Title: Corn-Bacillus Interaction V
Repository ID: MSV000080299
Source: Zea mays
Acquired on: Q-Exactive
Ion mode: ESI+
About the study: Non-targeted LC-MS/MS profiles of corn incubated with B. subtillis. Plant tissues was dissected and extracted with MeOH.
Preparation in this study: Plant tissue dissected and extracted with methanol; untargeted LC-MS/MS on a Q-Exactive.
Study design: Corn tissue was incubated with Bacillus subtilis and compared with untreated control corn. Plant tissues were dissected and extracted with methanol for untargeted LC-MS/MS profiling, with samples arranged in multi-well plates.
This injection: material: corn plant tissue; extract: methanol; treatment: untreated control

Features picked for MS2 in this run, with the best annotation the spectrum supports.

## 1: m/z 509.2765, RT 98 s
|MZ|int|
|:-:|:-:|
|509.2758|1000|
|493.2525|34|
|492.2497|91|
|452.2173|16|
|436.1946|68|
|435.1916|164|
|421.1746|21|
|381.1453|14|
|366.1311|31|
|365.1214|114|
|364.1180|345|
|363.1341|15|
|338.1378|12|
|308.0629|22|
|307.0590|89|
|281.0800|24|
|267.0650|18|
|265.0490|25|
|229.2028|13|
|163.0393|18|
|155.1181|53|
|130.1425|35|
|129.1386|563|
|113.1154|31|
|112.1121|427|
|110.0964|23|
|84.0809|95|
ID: Ion C28H37N4O5+, likely [M+H]+ of C28H36N4O5; structure open. (p = 0.97)

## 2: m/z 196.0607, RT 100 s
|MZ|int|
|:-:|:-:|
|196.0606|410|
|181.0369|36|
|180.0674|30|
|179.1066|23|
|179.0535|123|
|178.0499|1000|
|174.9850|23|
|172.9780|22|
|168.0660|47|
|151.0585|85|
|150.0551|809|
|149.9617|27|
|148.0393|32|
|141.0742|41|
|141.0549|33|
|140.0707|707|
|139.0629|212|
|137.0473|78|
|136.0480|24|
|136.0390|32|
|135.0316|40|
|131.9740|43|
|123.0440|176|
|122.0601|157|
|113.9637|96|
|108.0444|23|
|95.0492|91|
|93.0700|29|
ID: Main product ions: 178.0499 C9H8NO3+, 150.0551 C8H8NO2+, 140.0707 C7H10NO2+. The ion is C9H10NO4+. (p = 1.00)

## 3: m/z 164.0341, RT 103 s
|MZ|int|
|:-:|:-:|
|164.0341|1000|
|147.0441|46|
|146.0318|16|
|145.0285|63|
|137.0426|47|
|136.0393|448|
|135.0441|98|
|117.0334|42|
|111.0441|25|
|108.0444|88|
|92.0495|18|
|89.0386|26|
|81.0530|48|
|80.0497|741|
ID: Fragments: 136.0393 C7H6NO2+, 108.0444 C6H6NO+, 80.0497 C5H6N+. The ion is C8H6NO3+. (p = 1.00).
Ranked candidates for C8H5NO3 [M+H]+: O=c1[nH]c2ccccc2oc1=O, p=15% | O=C1Oc2ccccc2C1=NO (in silico), p=4% | other, p=81%

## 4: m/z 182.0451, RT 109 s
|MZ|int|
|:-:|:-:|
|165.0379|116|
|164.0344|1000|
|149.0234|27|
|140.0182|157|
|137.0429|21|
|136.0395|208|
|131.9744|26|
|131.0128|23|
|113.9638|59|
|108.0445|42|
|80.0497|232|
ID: The precursor loses H2O (water) to 164.0344. [M+H]+ of C8H7NO4. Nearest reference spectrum DIBOA, O=C1C(O)Oc2ccccc2N1O; the fit is partial, so an isomer is as likely.

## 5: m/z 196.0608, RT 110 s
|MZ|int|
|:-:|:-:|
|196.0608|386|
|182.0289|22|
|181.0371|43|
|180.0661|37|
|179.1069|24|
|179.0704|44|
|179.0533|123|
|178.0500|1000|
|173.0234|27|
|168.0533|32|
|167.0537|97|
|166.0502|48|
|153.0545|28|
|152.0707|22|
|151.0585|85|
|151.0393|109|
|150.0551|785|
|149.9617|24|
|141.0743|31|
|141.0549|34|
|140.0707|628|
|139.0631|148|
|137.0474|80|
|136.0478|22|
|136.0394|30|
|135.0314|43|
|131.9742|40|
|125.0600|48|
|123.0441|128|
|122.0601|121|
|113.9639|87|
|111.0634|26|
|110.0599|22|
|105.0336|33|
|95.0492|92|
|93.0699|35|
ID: The ion is C9H10NO4+. (p = 0.98)

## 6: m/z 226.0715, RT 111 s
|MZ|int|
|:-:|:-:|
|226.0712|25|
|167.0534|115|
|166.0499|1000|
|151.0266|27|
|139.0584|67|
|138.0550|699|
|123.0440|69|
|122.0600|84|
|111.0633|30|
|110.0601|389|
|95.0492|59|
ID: Assigned ions: 166.0499 C8H8NO3+, 138.0550 C7H8NO2+. Level 3: C10H11NO5 | [M+H]+ | HDMBOA or isomer | COc1ccc2c(c1)OC(O)C(=O)N2OC

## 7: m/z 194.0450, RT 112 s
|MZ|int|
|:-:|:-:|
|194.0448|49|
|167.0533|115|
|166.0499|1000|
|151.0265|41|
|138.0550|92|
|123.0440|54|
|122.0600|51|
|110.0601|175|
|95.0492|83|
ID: The ion is C9H8NO4+. (p = 1.00)

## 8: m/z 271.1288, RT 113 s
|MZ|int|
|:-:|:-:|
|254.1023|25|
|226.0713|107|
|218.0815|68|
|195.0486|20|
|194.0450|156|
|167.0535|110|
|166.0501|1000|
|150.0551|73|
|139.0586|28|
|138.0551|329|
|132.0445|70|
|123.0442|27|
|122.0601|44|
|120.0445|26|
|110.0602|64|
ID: Best ion formula, uncertain: C12H19N2O5+. (p = 0.52).
Ranked candidates for C12H15NO5 [M+NH4]+: CCOC1Oc2cc(OC)ccc2N(OC)C1=O (in silico), p=11% | other, p=89%

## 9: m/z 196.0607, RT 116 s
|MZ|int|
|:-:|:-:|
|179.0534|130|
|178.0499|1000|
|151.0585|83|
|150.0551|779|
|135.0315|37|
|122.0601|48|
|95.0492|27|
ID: Peaks explained: 178.0499 C9H8NO3+, 150.0551 C8H8NO2+, 122.0601 C7H8NO+. The ion is C9H10NO4+. (p = 1.00)

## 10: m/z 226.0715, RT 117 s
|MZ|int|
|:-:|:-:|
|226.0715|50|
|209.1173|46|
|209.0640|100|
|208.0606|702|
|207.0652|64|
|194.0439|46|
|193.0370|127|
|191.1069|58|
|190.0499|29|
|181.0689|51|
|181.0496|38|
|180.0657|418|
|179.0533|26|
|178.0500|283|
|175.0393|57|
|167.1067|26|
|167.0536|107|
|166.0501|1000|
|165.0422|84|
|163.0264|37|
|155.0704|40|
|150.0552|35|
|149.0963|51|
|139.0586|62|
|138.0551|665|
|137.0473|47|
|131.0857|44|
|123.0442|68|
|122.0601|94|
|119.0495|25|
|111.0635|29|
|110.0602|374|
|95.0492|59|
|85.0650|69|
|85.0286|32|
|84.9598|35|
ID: Fragments: 208.0606 C10H10NO4+, 180.0657 C9H10NO3+, 178.0500 C9H8NO3+, 166.0501 C8H8NO3+, 138.0551 C7H8NO2+, 110.0602 C6H8NO+. The ion is C10H12NO5+. (p = 1.00)

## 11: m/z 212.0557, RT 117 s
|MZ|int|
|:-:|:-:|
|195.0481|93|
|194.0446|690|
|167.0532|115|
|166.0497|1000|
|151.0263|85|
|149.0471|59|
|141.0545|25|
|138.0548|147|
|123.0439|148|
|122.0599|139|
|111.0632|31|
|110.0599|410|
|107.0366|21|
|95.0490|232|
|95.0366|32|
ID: The ion is C9H10NO5+. (p = 1.00)

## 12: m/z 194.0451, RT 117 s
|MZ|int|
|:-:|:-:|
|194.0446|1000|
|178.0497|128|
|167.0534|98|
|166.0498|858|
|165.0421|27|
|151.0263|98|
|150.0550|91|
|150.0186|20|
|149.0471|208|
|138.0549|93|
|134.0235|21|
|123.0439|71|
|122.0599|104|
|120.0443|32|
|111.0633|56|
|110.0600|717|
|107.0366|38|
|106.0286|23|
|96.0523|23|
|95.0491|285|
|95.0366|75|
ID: Fragment formulas: 166.0498 C8H8NO3+, 150.0550 C8H8NO2+, 138.0549 C7H8NO2+, 122.0599 C7H8NO+, 110.0600 C6H8NO+, 95.0491 C6H7O+. The ion is C9H8NO4+. (p = 1.00)

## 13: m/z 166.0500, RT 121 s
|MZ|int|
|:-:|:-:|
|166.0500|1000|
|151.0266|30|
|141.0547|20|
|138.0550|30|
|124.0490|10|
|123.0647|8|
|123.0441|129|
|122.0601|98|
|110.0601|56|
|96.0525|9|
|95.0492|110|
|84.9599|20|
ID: Peaks explained: 123.0441 C7H7O2+, 122.0601 C7H8NO+, 110.0601 C6H8NO+, 95.0492 C6H7O+. Level 3: C8H7NO3 | [M+H]+ | Coixol or isomer | COc1ccc2[nH]c(=O)oc2c1 May be an in-source fragment of 11.

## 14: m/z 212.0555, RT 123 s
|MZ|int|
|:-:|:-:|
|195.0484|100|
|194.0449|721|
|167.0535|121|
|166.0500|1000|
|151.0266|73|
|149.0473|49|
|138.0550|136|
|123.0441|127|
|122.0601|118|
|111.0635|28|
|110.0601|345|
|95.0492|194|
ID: The ion is C9H10NO5+. (p = 1.00)

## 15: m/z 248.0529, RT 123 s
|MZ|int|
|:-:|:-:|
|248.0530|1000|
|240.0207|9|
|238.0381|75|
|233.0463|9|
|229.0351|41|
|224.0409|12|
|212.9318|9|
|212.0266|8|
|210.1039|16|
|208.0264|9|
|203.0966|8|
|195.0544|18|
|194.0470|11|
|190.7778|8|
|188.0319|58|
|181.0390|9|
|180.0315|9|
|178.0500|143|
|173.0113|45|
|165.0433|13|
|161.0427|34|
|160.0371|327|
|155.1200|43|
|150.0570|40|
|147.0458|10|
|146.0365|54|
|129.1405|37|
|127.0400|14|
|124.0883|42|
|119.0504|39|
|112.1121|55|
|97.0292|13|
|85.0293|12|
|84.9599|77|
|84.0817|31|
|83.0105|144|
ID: Ion C10H11NNaO5+, likely [M+Na]+ of C10H11NO5; structure open. Another ion of the same compound would help confirm this. (p = 0.91)

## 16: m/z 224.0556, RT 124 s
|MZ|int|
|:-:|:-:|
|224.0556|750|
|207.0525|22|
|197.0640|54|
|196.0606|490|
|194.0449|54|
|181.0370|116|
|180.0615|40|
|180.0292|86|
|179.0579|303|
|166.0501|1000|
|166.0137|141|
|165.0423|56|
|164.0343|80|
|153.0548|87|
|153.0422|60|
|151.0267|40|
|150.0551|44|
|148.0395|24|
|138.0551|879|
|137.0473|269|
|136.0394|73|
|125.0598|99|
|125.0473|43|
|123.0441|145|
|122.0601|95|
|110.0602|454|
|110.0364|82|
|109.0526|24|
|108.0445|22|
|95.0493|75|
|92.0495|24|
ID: The ion is C10H10NO5+. (p = 0.99)

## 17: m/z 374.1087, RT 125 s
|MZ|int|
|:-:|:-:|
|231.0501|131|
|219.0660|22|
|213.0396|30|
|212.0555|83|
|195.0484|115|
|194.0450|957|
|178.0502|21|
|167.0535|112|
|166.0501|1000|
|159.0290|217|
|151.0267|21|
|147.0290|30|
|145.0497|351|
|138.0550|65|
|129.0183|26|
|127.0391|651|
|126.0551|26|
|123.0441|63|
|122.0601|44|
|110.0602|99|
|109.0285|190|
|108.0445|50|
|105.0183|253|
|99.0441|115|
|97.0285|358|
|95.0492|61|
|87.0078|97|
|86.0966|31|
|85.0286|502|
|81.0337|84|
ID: Fragment formulas: 194.0450 C9H8NO4+, 166.0501 C8H8NO3+, 145.0497 C6H9O4+, 127.0391 C6H7O3+, 97.0285 C5H5O2+, 85.0286 C4H5O2+. The ion is C15H20NO10+. (p = 1.00)

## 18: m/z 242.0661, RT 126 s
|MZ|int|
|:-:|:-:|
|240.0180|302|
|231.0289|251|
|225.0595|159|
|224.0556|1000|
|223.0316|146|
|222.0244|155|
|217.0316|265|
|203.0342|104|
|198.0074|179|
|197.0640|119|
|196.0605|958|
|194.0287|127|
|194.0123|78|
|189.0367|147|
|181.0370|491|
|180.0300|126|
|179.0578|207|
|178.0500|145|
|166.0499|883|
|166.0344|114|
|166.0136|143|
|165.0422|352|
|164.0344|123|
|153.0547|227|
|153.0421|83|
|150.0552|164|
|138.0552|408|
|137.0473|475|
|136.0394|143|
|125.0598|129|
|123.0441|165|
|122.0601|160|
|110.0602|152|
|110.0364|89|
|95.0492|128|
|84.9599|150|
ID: Ion C10H12NO6+, likely [M+H]+ of C10H11NO6; structure open. (p = 0.99)
